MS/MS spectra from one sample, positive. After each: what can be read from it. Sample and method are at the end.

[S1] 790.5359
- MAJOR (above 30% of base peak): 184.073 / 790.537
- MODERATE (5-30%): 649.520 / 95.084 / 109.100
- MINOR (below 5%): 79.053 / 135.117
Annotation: Precursor ion composition C45H77NO8P+; no structure assigned. RT = 1251 s.
Assigned peaks: 790.537 C45H77NO8P+ (precursor); 135.117 C10H15+; 109.100 C8H13+; 95.084 C7H11+; 79.053 C6H7+

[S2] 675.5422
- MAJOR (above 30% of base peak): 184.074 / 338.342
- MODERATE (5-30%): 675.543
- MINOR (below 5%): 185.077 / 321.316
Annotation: sphingomyelin; SM 32:1;O2; C37H75N2O6P; [M+H]+. RT = 1077 s

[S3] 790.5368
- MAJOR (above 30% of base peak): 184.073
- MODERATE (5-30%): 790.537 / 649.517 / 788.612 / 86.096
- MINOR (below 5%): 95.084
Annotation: The ion is C45H77NO8P+. Class: Glycerophospholipids. RT = 1268 s.
Assigned peaks: 790.537 C45H77NO8P+ (precursor); 649.517 C43H69O4+; 184.073 C5H15NO4P+; 95.084 C7H11+; 86.096 C5H12N+

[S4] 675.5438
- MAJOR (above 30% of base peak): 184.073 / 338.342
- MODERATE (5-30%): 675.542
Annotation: Fragments are those of a sphingomyelin. Mass fits SM 32:1;O2, C37H75N2O6P, as [M+H]+. RT = 1079 s

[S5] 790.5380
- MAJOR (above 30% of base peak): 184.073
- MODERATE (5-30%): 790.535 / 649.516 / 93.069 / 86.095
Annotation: The ion is C45H77NO8P+. Class: Glycerophospholipids. RT = 1266 s.
Assigned peaks: 790.535 C45H77NO8P+ (precursor); 649.516 C43H69O4+; 184.073 C5H15NO4P+; 93.069 C7H9+; 86.095 C5H12N+

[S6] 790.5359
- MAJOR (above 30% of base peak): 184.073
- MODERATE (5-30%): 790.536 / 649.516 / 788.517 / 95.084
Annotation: The ion is C45H77NO8P+. Class: Glycerophospholipids. RT = 1278 s.
Assigned peaks: 790.536 C45H77NO8P+ (precursor); 649.516 C43H69O4+; 184.073 C5H15NO4P+; 95.084 C7H11+

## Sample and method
Organism: Mus musculus
Mass spectrometer: impact II
Preparation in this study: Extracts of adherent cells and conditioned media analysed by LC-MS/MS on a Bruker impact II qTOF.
Run details: time: 3 h post exposure; strain: RAW264.7; treatment: unexposed control; material: cells
Study: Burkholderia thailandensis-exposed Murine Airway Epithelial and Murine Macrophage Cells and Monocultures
